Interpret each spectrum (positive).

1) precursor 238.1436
(91.0558 | 138);
(94.0655 | 60) (C6H8N+);
(106.0652 | 116) (C7H8N+);
(107.0487 | 64) (C7H7O+);
(108.0814 | 83) (C7H10N+);
(109.0647 | 222) (C7H9O+);
(119.0863 | 147) (C9H11+);
(120.0816 | 106) (C8H10N+);
(121.0886 | 194);
(122.0937 | 75);
(135.1024 | 62) (C6H15O3+);
(136.1123 | 530) (C9H14N+);
(148.0753 | 999) (C9H10NO+ (C4H10O2 lost));
(149.0772 | 185);
(150.1264 | 63) (C10H16N+ (C3H4O3 lost));
(162.0920 | 164) (C10H12NO+ (C3H8O2 lost));
(178.1221 | 723) (C11H16NO+ (C2H4O2 lost));
(179.1262 | 169)
Likely formula C13H19NO3 ([M+H]+, ion C13H20NO3+). RT = 305 s

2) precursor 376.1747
(105.0334 | 518) (C7H5O+ benzoyl);
(106.0356 | 27);
(149.0598 | 999) (C9H9O2+ (piece *CCOC(=O)c1ccccc1));
(150.0620 | 121)
Triethylene glycol dibenzoate, O=C(OCCOCCOCCOC(=O)c1ccccc1)c1ccccc1; C20H22O6, [M+NH4]+. No standard was run. Class: Benzene and substituted derivatives. RT = 382 s.
Chance of each structure for C20H22O6 [M+NH4]+: Triethylene glycol dibenzoate, O=C(OCCOCCOCCOC(=O)c1ccccc1)c1ccccc1 (0.97); other (0.03)

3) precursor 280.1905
(108.0801 | 48) (C7H10N+);
(109.0656 | 117) (C7H9O+);
(109.1012 | 45) (C8H13+);
(110.0661 | 34);
(110.0947 | 53) (C7H12N+);
(119.0873 | 39);
(150.0909 | 449) (C9H12NO+);
(151.0946 | 31);
(152.1086 | 83);
(164.1047 | 33);
(194.0802 | 169) (C10H12NO3+ (C6H14 lost));
(195.0878 | 374);
(196.0897 | 43);
(224.1275 | 999) (C12H18NO3+ (C4H8 lost));
(225.1308 | 139);
(226.1337 | 33);
(250.1440 | 37);
(280.1895 | 127) (C16H26NO3+ precursor)
Likely formula C16H25NO3 ([M+H]+, ion C16H26NO3+). RT = 402 s

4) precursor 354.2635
(84.0444 | 106) (C4H6NO+);
(119.0866 | 133) (C9H11+);
(133.9707 | 94);
(136.1130 | 269) (C9H14N+);
(138.1292 | 113);
(154.1248 | 165);
(164.1077 | 161) (C10H14NO+);
(165.0910 | 259) (C10H13O2+);
(182.1174 | 999) (C10H16NO2+);
(183.1230 | 169);
(184.0754 | 196);
(192.9931 | 91);
(200.1292 | 330) (C10H18NO3+);
(201.1327 | 128);
(227.8836 | 116);
(230.8649 | 108);
(245.1073 | 91);
(319.8462 | 98)
Ion formula C20H36NO4+; adduct and structure open. RT = 413 s

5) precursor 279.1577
(93.0299 | 48);
(93.0487 | 89);
(104.9595 | 43);
(119.1019 | 48);
(121.0280 | 173) (C7H5O2+);
(136.0462 | 45);
(149.0237 | 999) (C8H5O3+);
(150.0287 | 153);
(150.0823 | 68);
(167.0305 | 159);
(167.9507 | 62);
(173.0535 | 47);
(194.8750 | 56);
(194.9474 | 41);
(215.9017 | 70);
(227.8771 | 43);
(228.9968 | 47);
(254.9438 | 39)
Likely formula C16H22O4 ([M+H]+, ion C16H23O4+). Class: Benzene and substituted derivatives. RT = 438 s.
Chance of each structure for C16H22O4 [M+H]+: Diisobutyl phthalate, CC(C)COC(=O)c1ccccc1C(=O)OCC(C)C (0.16); Dibutyl phthalate, CCCCOC(=O)c1ccccc1C(=O)OCCCC (0.05); Octyl hydrogen phthalate, CCCCCCCCOC(=O)c1ccccc1C(=O)O (0.03); other (0.76)

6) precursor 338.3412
(79.0539 | 240);
(81.0708 | 336);
(83.0863 | 358);
(91.0550 | 297);
(93.0707 | 827);
(95.0853 | 841) (C7H11+);
(97.0654 | 926);
(97.1020 | 401) (C7H13+);
(100.0766 | 348) (C5H10NO+);
(107.0862 | 938) (C8H11+);
(109.1017 | 525) (C8H13+);
(111.0808 | 534) (C7H11O+);
(114.0920 | 465) (C6H12NO+);
(121.1020 | 999) (C9H13+);
(125.0972 | 304) (C8H13O+);
(135.1164 | 480) (C10H15+);
(149.1337 | 408);
(296.3289 | 245) (C20H42N+ (C2H2O lost))
Level 3: C22H43NO | [M+H]+ | FA 22:1 amide or isomer. Belongs to fatty acid amide. RT = 591 s

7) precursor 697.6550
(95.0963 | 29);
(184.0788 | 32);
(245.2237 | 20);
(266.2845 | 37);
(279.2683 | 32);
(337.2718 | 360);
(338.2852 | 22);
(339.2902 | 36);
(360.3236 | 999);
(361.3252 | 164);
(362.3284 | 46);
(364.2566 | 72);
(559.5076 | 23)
Ion formula C44H86N2NaO2+; adduct and structure open. This ion alone may not settle the call. RT = 592 s

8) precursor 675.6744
(95.0862 | 49) (C7H11+);
(97.1015 | 36);
(111.1169 | 40) (C8H15+);
(114.0908 | 50) (C6H12NO+);
(125.1322 | 34);
(128.1070 | 42) (C7H14NO+);
(135.1179 | 60) (C10H15+);
(149.1321 | 56) (C11H17+);
(177.1640 | 43) (C13H21+);
(184.1702 | 41) (C11H22NO+);
(198.1842 | 58) (C12H24NO+);
(240.2329 | 42) (C15H30NO+);
(303.3021 | 182);
(321.3148 | 254) (C22H41O+);
(322.3174 | 37);
(338.3409 | 999) (C22H44NO+);
(339.3440 | 234);
(340.3455 | 36)
Ion formula C44H87N2O2+; adduct and structure open. Class: Fatty Acyls. RT = 592 s

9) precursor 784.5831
(146.9814 | 171);
(184.0731 | 999) (C5H15NO4P+);
(185.0767 | 54);
(577.5164 | 43) (C37H69O4+);
(598.4933 | 20);
(599.4990 | 101) (C39H67O4+);
(600.5006 | 42);
(723.4913 | 122);
(724.4941 | 41);
(781.5490 | 23);
(782.5643 | 166);
(784.5852 | 117) (C44H83NO8P+ precursor)
Likely formula C44H82NO8P ([M+H]+, ion C44H83NO8P+). Class: Glycerophospholipids. RT = 614 s

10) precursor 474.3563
(118.0644 | 58) (C8H8N+);
(145.0819 | 53);
(160.1112 | 716) (C11H14N+);
(160.1656 | 56);
(172.1142 | 60);
(179.0888 | 51);
(204.0992 | 54);
(206.1235 | 175);
(218.1169 | 84) (C13H16NO2+);
(222.1127 | 310) (C12H16NO3+);
(250.1089 | 191) (C13H16NO4+);
(270.2151 | 70);
(288.2312 | 900) (C19H30NO+);
(316.2290 | 211) (C20H30NO2+);
(317.2259 | 80);
(336.1054 | 49);
(362.2332 | 999) (C21H32NO4+);
(363.2331 | 176)
Ion formula C29H48NO4+; adduct and structure open. RT = 621 s

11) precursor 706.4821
(184.0728 | 999) (C5H15NO4P+);
(185.0785 | 67);
(186.0837 | 72);
(211.0633 | 41);
(229.0839 | 40);
(310.0848 | 42);
(513.2982 | 44) (C27H46O7P+);
(534.3581 | 65) (C27H53NO7P+);
(594.3616 | 47);
(595.3636 | 45);
(604.3823 | 41);
(624.4692 | 68) (C36H67NO5P+ (C4H2O2 lost));
(646.4660 | 639);
(647.4630 | 94);
(647.4936 | 76);
(703.4935 | 46);
(704.4527 | 234);
(706.4850 | 667) (C40H69NO7P+ precursor)
[M+H]+ of PC O-32:7, C40H68NO7P (rule-based lipid annotation). RT = 622 s

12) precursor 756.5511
(146.9824 | 147) (C4H4O4P+);
(184.0737 | 999);
(185.0764 | 34);
(551.5006 | 64) (C35H67O4+);
(552.5092 | 51);
(573.4858 | 109) (C37H65O4+);
(574.4958 | 28);
(697.4731 | 145) (C39H70O8P+ (C3H9N lost));
(698.4789 | 38);
(756.5493 | 228) (C42H79NO8P+ precursor)
Ion formula C42H79NO8P+; adduct and structure open. Class: Glycerophospholipids. RT = 646 s

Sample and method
Source: Homo sapiens
Mass spectrometer: maXis
Extract: ethyl acetate and methanol
Method: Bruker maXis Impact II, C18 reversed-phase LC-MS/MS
Clinical group: cystic fibrosis
Material: sputum
Dataset: Longitudinal CF Sputum Samples
Accession: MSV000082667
